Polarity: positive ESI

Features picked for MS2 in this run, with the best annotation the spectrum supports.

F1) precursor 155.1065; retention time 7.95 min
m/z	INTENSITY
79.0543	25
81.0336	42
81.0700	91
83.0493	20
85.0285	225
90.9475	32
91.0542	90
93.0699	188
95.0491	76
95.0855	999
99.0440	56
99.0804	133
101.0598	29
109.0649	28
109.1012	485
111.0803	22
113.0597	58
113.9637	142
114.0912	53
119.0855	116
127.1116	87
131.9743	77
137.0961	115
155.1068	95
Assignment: Ion formula C9H15O2+; adduct and structure open. (p = 1.00).
Fragment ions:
  m/z 81.0336 C5H5O+ loss of C4H10O
  m/z 81.0700 C6H9+ loss of C3H6O2
  m/z 85.0285 C4H5O2+ loss of C5H10
  m/z 91.0542 C7H7+ loss of C2H8O2
  m/z 93.0699 C7H9+ loss of C2H6O2
  m/z 95.0491 C6H7O+ loss of C3H8O
  m/z 95.0855 C7H11+ loss of C2H4O2
  m/z 99.0440 C5H7O2+ loss of C4H8
  m/z 99.0804 C6H11O+ loss of C3H4O
  m/z 109.1012 C8H13+ loss of CH2O2
  m/z 113.0597 C6H9O2+ loss of C3H6
  m/z 119.0855 C9H11+ loss of 2 H2O
  m/z 127.1116 C8H15O+ loss of CO
  m/z 137.0961 C9H13O+ loss of H2O
  m/z 155.1068 precursor

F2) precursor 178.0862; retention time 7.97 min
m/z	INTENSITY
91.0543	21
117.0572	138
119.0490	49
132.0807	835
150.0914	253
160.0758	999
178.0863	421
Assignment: Likely formula C10H11NO2 ([M+H]+, ion C10H12NO2+). (p = 0.82).
Fragment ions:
  m/z 117.0572 C8H7N+•
  m/z 119.0490 C8H7O+ loss of C2H5NO
  m/z 132.0807 C9H10N+ loss of CH2O2
  m/z 150.0914 C9H12NO+ loss of CO
  m/z 160.0758 C10H10NO+ loss of H2O
  m/z 178.0863 precursor

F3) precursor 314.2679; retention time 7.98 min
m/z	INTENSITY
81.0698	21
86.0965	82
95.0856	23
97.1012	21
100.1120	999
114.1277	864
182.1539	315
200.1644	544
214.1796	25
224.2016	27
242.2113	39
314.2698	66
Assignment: Ion formula C18H36NO3+; adduct and structure open. (p = 1.00).
Fragment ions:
  m/z 86.0965 C5H12N+
  m/z 100.1120 C6H14N+
  m/z 114.1277 C7H16N+
  m/z 182.1539 C11H20NO+
  m/z 200.1644 C11H22NO2+
  m/z 314.2698 precursor

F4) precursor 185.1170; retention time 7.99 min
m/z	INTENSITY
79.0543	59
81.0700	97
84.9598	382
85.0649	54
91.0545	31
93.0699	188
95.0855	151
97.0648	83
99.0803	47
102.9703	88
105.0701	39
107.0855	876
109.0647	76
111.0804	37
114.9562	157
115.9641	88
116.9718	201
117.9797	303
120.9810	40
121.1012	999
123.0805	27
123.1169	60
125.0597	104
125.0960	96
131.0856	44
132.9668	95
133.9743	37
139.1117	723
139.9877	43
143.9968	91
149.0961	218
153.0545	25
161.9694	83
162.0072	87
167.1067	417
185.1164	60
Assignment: Ion formula C10H17O3+; adduct and structure open. (p = 0.99).
Fragment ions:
  m/z 79.0543 C6H7+
  m/z 81.0700 C6H9+
  m/z 85.0649 C5H9O+
  m/z 93.0699 C7H9+ loss of C3H8O3
  m/z 95.0855 C7H11+ loss of C3H6O3
  m/z 97.0648 C6H9O+ loss of C4H8O2
  m/z 99.0803 C6H11O+ loss of C4H6O2
  m/z 107.0855 C8H11+ loss of C2H6O3
  m/z 109.0647 C7H9O+ loss of C3H8O2
  m/z 121.1012 C9H13+ loss of CH2O2 + H2O
  m/z 123.1169 C9H15+ loss of CH2O3
  m/z 125.0597 C7H9O2+ loss of C3H8O
  m/z 125.0960 C8H13O+ loss of C2H4O2
  m/z 131.0856 C10H11+ loss of 3 H2O
  m/z 139.1117 C9H15O+ loss of CH2O2
  m/z 149.0961 C10H13O+ loss of 2 H2O
  m/z 167.1067 C10H15O2+ loss of H2O
  m/z 185.1164 precursor

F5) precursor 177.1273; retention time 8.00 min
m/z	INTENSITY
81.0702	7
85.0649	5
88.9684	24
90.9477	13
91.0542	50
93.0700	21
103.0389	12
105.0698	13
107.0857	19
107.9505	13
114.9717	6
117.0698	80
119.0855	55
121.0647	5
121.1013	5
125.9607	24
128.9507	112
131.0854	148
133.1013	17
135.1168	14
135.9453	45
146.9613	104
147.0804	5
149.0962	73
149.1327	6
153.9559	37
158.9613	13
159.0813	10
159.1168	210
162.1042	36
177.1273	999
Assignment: Ion formula C12H17O+; adduct and structure open. (p = 1.00).
Fragment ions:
  m/z 91.0542 C7H7+ loss of C5H10O
  m/z 93.0700 C7H9+ loss of C5H8O
  m/z 105.0698 C8H9+ loss of C4H8O
  m/z 107.0857 C8H11+ loss of C4H6O
  m/z 117.0698 C9H9+ loss of C3H8O
  m/z 119.0855 C9H11+ loss of C3H6O
  m/z 131.0854 C10H11+ loss of C2H6O
  m/z 133.1013 C10H13+ loss of C2H4O
  m/z 135.1168 C10H15+ loss of C2H2O
  m/z 149.0962 C10H13O+ loss of C2H4
  m/z 159.1168 C12H15+ loss of H2O
  m/z 162.1042 C11H14O+•
  m/z 177.1273 precursor

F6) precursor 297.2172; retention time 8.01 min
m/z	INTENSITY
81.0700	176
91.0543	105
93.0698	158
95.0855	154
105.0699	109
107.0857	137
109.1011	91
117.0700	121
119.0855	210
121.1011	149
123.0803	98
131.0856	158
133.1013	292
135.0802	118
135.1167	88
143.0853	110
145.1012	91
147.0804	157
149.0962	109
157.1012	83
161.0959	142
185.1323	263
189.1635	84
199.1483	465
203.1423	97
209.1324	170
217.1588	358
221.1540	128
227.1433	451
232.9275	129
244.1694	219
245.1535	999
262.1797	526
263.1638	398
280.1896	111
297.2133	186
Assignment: C16H29N2O3+ fits the precursor and fragments; [M+NH4]+ of C16H25NO3. Structure not assigned.
Fragment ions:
  m/z 81.0700 C6H9+
  m/z 91.0543 C7H7+
  m/z 93.0698 C7H9+
  m/z 95.0855 C7H11+
  m/z 105.0699 C8H9+
  m/z 107.0857 C8H11+
  m/z 109.1011 C8H13+
  m/z 117.0700 C9H9+
  m/z 119.0855 C9H11+
  m/z 121.1011 C9H13+
  m/z 123.0803 C8H11O+
  m/z 131.0856 C10H11+
  m/z 133.1013 C10H13+
  m/z 135.0802 C9H11O+
  m/z 135.1167 C10H15+
  m/z 143.0853 C11H11+
  m/z 145.1012 C11H13+
  m/z 147.0804 C10H11O+
  m/z 149.0962 C10H13O+
  m/z 157.1012 C12H13+
  m/z 161.0959 C11H13O+
  m/z 185.1323 C14H17+
  m/z 189.1635 C14H21+
  m/z 199.1483 C15H19+ loss of CH10N2O3
  m/z 203.1423 C14H19O+ loss of C2H10N2O2
  m/z 217.1588 C15H21O+ loss of CH8N2O2
  m/z 221.1540 C14H21O2+ loss of C2H8N2O
  m/z 244.1694 C16H22NO+ loss of 2 H2O + NH3
  m/z 262.1797 C16H24NO2+ loss of H2O + NH3
  m/z 280.1896 C16H26NO3+ loss of NH3

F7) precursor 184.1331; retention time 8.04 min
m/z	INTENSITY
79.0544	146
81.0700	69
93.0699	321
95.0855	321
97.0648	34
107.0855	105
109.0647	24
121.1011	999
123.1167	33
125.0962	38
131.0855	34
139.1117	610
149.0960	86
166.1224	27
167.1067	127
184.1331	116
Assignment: Ion formula C10H18NO2+; adduct and structure open. (p = 1.00).
Fragment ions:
  m/z 79.0544 C6H7+
  m/z 81.0700 C6H9+
  m/z 93.0699 C7H9+ loss of C3H9NO2
  m/z 95.0855 C7H11+ loss of C3H7NO2
  m/z 107.0855 C8H11+ loss of C2H7NO2
  m/z 121.1011 C9H13+ loss of CH5NO2
  m/z 139.1117 C9H15O+ loss of CH3NO
  m/z 149.0960 C10H13O+ loss of H2O + NH3
  m/z 167.1067 C10H15O2+ loss of NH3
  m/z 184.1331 precursor

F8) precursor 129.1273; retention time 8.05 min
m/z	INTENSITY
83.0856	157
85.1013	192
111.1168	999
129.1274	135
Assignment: Ion formula C8H17O+; adduct and structure open. (p = 1.00).
Fragment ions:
  m/z 83.0856 C6H11+ loss of C2H6O
  m/z 85.1013 C6H13+ loss of C2H4O
  m/z 111.1168 C8H15+ loss of H2O
  m/z 129.1274 precursor

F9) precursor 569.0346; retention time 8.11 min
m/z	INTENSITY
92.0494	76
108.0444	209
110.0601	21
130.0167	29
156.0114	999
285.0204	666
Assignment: Ion formula C20H19Cl2N8O4S2+; adduct and structure open. Likely class: Benzene and substituted derivatives. (p = 1.00).
Fragment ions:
  m/z 92.0494 C6H6N+
  m/z 108.0444 C6H6NO+

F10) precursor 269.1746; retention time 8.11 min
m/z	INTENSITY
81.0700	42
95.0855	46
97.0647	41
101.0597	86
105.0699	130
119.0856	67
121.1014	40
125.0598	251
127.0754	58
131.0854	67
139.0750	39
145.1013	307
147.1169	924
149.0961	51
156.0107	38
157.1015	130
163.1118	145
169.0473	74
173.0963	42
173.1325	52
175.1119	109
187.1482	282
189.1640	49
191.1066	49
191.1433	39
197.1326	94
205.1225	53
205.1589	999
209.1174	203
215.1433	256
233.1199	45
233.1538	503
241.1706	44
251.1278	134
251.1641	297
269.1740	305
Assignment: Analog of 5,8-Dihydroxy-3,5,8-trimethyl-4a,5,6,7,7a,8,9,9a-octahydroazuleno[6,5-b]furan-2(4H)-one (CC1=C2CC3C(CCC3(C)O)C(C)(O)CC2OC1=O); mass difference +2.0157, +H2. Formula C15H24O4, [M+H]+. Treat the relationship as a lead only.
Fragment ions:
  m/z 81.0700 C6H9+
  m/z 95.0855 C7H11+
  m/z 97.0647 C6H9O+
  m/z 105.0699 C8H9+
  m/z 119.0856 C9H11+
  m/z 121.1014 C9H13+
  m/z 125.0598 C7H9O2+
  m/z 127.0754 C7H11O2+
  m/z 131.0854 C10H11+
  m/z 139.0750 C8H11O2+
  m/z 145.1013 C11H13+
  m/z 147.1169 C11H15+
  m/z 149.0961 C10H13O+
  m/z 157.1015 C12H13+
  m/z 163.1118 C11H15O+
  m/z 173.0963 C12H13O+ loss of C3H12O3
  m/z 173.1325 C13H17+ loss of C2H8O4
  m/z 175.1119 C12H15O+ loss of C3H10O3
  m/z 187.1482 C14H19+ loss of CH6O4
  m/z 189.1640 C14H21+ loss of CH4O4
  m/z 191.1066 C12H15O2+ loss of C3H10O2
  m/z 191.1433 C13H19O+ loss of C2H6O3
  m/z 197.1326 C15H17+ loss of H8O4
  m/z 205.1225 C13H17O2+ loss of C2H8O2
  m/z 205.1589 C14H21O+ loss of CH2O2 + H2O
  m/z 215.1433 C15H19O+ loss of 3 H2O
  m/z 233.1538 C15H21O2+ loss of 2 H2O
  m/z 251.1641 C15H23O3+ loss of H2O
  m/z 269.1740 precursor

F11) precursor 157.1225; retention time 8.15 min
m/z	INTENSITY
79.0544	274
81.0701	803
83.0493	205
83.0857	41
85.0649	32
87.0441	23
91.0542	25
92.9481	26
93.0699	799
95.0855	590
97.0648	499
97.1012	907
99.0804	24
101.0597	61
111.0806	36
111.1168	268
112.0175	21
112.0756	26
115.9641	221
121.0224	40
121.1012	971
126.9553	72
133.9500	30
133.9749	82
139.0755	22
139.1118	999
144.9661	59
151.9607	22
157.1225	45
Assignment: Likely formula C9H16O2 ([M+H]+, ion C9H17O2+). Likely class: Lactones. (p = 0.99).
Fragment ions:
  m/z 79.0544 C6H7+ loss of C3H10O2
  m/z 81.0701 C6H9+ loss of C3H8O2
  m/z 83.0493 C5H7O+ loss of C4H10O
  m/z 83.0857 C6H11+ loss of C3H6O2
  m/z 93.0699 C7H9+ loss of C2H8O2
  m/z 95.0855 C7H11+ loss of C2H6O2
  m/z 97.0648 C6H9O+ loss of C3H8O
  m/z 97.1012 C7H13+ loss of C2H4O2
  m/z 101.0597 C5H9O2+ loss of C4H8
  m/z 111.1168 C8H15+ loss of CH2O2
  m/z 121.1012 C9H13+ loss of 2 H2O
  m/z 139.1118 C9H15O+ loss of H2O
  m/z 157.1225 precursor
Candidates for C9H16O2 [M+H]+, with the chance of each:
  Delta-nonalactone, CCCCC1CCCC(=O)O1 0.31
  -Nonanolactone, CCCCCC1CCC(=O)O1 0.10
  3-Methyl-4-octanolide, CCCCC1OC(=O)CC1C 0.03
  something else 0.56

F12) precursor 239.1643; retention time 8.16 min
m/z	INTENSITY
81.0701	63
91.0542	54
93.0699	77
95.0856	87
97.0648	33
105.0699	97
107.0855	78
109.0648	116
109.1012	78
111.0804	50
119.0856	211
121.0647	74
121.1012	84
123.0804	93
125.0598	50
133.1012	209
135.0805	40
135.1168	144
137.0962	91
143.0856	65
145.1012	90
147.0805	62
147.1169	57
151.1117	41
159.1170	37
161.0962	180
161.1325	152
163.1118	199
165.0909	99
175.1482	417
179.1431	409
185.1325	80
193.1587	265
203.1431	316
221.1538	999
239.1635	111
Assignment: Ion formula C14H23O3+; adduct and structure open. (p = 1.00).
Fragment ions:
  m/z 81.0701 C6H9+
  m/z 91.0542 C7H7+
  m/z 93.0699 C7H9+
  m/z 95.0856 C7H11+
  m/z 105.0699 C8H9+
  m/z 107.0855 C8H11+
  m/z 109.0648 C7H9O+
  m/z 109.1012 C8H13+
  m/z 111.0804 C7H11O+
  m/z 119.0856 C9H11+
  m/z 121.0647 C8H9O+
  m/z 121.1012 C9H13+
  m/z 123.0804 C8H11O+
  m/z 125.0598 C7H9O2+
  m/z 133.1012 C10H13+
  m/z 135.0805 C9H11O+
  m/z 135.1168 C10H15+
  m/z 137.0962 C9H13O+
  m/z 143.0856 C11H11+ loss of C3H12O3
  m/z 145.1012 C11H13+ loss of C3H10O3
  m/z 147.1169 C11H15+ loss of C3H8O3
  m/z 151.1117 C10H15O+ loss of C4H8O2
  m/z 161.0962 C11H13O+ loss of C3H10O2
  m/z 161.1325 C12H17+ loss of C2H6O3
  m/z 163.1118 C11H15O+ loss of C3H8O2
  m/z 165.0909 C10H13O2+ loss of C4H10O
  m/z 175.1482 C13H19+ loss of CH2O2 + H2O
  m/z 179.1431 C12H19O+ loss of C2H4O2
  m/z 185.1325 C14H17+ loss of 3 H2O
  m/z 193.1587 C13H21O+ loss of CH2O2
  m/z 203.1431 C14H19O+ loss of 2 H2O
  m/z 221.1538 C14H21O2+ loss of H2O
  m/z 239.1635 precursor

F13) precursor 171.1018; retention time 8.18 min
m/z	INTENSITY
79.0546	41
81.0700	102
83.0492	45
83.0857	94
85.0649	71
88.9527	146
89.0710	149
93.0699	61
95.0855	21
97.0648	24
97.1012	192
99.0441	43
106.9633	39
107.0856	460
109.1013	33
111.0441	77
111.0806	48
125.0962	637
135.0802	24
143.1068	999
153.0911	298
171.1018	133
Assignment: Ion formula C9H15O3+; adduct and structure open. (p = 1.00).
Fragment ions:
  m/z 79.0546 C6H7+ loss of C3H8O3
  m/z 81.0700 C6H9+ loss of C3H6O3
  m/z 83.0492 C5H7O+ loss of C4H8O2
  m/z 83.0857 C6H11+ loss of C3H4O3
  m/z 85.0649 C5H9O+ loss of C4H6O2
  m/z 93.0699 C7H9+ loss of C2H6O3
  m/z 97.1012 C7H13+ loss of C2H2O3
  m/z 99.0441 C5H7O2+ loss of C4H8O
  m/z 107.0856 C8H11+ loss of CH2O2 + H2O
  m/z 111.0441 C6H7O2+ loss of C3H8O
  m/z 111.0806 C7H11O+ loss of C2H4O2
  m/z 125.0962 C8H13O+ loss of CH2O2
  m/z 143.1068 C8H15O2+ loss of CO
  m/z 153.0911 C9H13O2+ loss of H2O
  m/z 171.1018 precursor

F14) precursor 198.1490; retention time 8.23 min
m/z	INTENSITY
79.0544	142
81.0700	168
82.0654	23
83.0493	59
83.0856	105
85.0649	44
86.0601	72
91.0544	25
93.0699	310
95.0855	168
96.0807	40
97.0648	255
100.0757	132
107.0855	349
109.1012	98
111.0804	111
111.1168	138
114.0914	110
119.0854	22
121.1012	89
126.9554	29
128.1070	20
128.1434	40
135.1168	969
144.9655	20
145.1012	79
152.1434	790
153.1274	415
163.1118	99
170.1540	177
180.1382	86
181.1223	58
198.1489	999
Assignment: Ion formula C11H20NO2+; adduct and structure open. (p = 1.00).
Fragment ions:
  m/z 79.0544 C6H7+
  m/z 81.0700 C6H9+
  m/z 83.0493 C5H7O+
  m/z 83.0856 C6H11+
  m/z 85.0649 C5H9O+
  m/z 86.0601 C4H8NO+
  m/z 93.0699 C7H9+
  m/z 95.0855 C7H11+
  m/z 96.0807 C6H10N+
  m/z 97.0648 C6H9O+
  m/z 100.0757 C5H10NO+ loss of C6H10O
  m/z 107.0855 C8H11+ loss of C3H9NO2
  m/z 109.1012 C8H13+ loss of C3H7NO2
  m/z 111.0804 C7H11O+ loss of C4H9NO
  m/z 111.1168 C8H15+ loss of C3H5NO2
  m/z 114.0914 C6H12NO+ loss of C5H8O
  m/z 121.1012 C9H13+ loss of C2H7NO2
  m/z 128.1434 C8H18N+ loss of C3H2O2
  m/z 135.1168 C10H15+ loss of CH5NO2
  m/z 145.1012 C11H13+ loss of 2 H2O + NH3
  m/z 152.1434 C10H18N+ loss of CH2O2
  m/z 153.1274 C10H17O+ loss of CH3NO
  m/z 163.1118 C11H15O+ loss of H2O + NH3
  m/z 170.1540 C10H20NO+ loss of CO
  m/z 180.1382 C11H18NO+ loss of H2O
  m/z 181.1223 C11H17O2+ loss of NH3
  m/z 198.1489 precursor

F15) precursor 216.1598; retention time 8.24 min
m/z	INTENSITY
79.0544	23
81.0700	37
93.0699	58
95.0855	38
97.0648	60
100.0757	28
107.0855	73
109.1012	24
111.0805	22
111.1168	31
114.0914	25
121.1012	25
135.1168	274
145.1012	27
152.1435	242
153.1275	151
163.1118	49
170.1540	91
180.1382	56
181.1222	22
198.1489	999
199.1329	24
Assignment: Likely formula C11H21NO3 ([M+H]+, ion C11H22NO3+). (p = 1.00).
Fragment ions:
  m/z 93.0699 C7H9+
  m/z 97.0648 C6H9O+
  m/z 107.0855 C8H11+
  m/z 135.1168 C10H15+ loss of CH7NO3
  m/z 152.1435 C10H18N+ loss of CH2O2 + H2O
  m/z 153.1275 C10H17O+ loss of CH5NO2
  m/z 163.1118 C11H15O+ loss of 2 H2O + NH3
  m/z 170.1540 C10H20NO+ loss of CH2O2
  m/z 180.1382 C11H18NO+ loss of 2 H2O
  m/z 198.1489 C11H20NO2+ loss of H2O
Candidates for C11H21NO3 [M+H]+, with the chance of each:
  11-amino-11-oxoundecanoic acid, NC(=O)CCCCCCCCCC(=O)O (in silico) 0.19
  11-amino-2-oxoundecanoic acid, NCCCCCCCCCC(=O)C(=O)O 0.03
  something else 0.78

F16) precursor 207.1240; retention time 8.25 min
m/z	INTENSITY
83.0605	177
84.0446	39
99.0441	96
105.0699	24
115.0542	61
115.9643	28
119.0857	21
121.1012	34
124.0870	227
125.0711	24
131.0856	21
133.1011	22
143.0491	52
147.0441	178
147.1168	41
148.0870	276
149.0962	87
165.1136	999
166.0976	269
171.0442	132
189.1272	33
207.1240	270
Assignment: Likely formula C10H14N4O ([M+H]+, ion C10H15N4O+). (p = 0.78).
Fragment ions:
  m/z 83.0605 C4H7N2+
  m/z 124.0870 C6H10N3+ loss of C4H5NO
  m/z 148.0870 C8H10N3+ loss of C2H5NO
  m/z 165.1136 C8H13N4+ loss of C2H2O
  m/z 166.0976 C8H12N3O+ loss of C2H3N
  m/z 207.1240 precursor

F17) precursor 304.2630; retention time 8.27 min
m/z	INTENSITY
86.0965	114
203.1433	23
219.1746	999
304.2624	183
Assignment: Likely formula C20H33NO ([M+H]+, ion C20H34NO+). (p = 0.98).
Fragment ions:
  m/z 86.0965 C5H12N+
  m/z 219.1746 C15H23O+ loss of C5H11N
  m/z 304.2624 precursor
Candidates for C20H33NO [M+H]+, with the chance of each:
  2,6-ditert-butyl-4-(piperidin-1-ylmethyl)phenol, CC(C)(C)c1cc(CN2CCCCC2)cc(C(C)(C)C)c1O 0.39
  2,6-ditert-butyl-4-[(cyclopentylamino)methyl]phenol, CC(C)(C)c1cc(CNC2CCCC2)cc(C(C)(C)C)c1O 0.04
  something else 0.57

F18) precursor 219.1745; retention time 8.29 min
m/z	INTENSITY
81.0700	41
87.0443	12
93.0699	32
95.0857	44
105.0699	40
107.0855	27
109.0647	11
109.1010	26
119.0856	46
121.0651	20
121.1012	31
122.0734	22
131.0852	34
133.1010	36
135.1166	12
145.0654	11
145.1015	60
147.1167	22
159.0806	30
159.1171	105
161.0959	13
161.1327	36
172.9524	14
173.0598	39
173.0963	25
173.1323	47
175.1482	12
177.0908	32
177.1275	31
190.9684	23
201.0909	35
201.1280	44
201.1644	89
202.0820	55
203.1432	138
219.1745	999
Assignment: Ion formula C15H23O+; adduct and structure open. (p = 1.00) Possibly an in-source product of F17.
Fragment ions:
  m/z 81.0700 C6H9+
  m/z 93.0699 C7H9+
  m/z 95.0857 C7H11+
  m/z 105.0699 C8H9+
  m/z 107.0855 C8H11+
  m/z 109.0647 C7H9O+
  m/z 109.1010 C8H13+
  m/z 119.0856 C9H11+
  m/z 121.0651 C8H9O+ loss of C7H14
  m/z 121.1012 C9H13+ loss of C6H10O
  m/z 122.0734 C8H10O+•
  m/z 131.0852 C10H11+ loss of C5H12O
  m/z 133.1010 C10H13+ loss of C5H10O
  m/z 135.1166 C10H15+ loss of C5H8O
  m/z 145.1015 C11H13+ loss of C4H10O
  m/z 147.1167 C11H15+ loss of C4H8O
  m/z 159.1171 C12H15+ loss of C3H8O
  m/z 161.0959 C11H13O+ loss of C4H10
  m/z 161.1327 C12H17+ loss of C3H6O
  m/z 173.1323 C13H17+ loss of C2H6O
  m/z 175.1482 C13H19+ loss of C2H4O
  m/z 177.1275 C12H17O+ loss of C3H6
  m/z 201.1644 C15H21+ loss of H2O
  m/z 203.1432 C14H19O+ loss of CH4
  m/z 219.1745 precursor
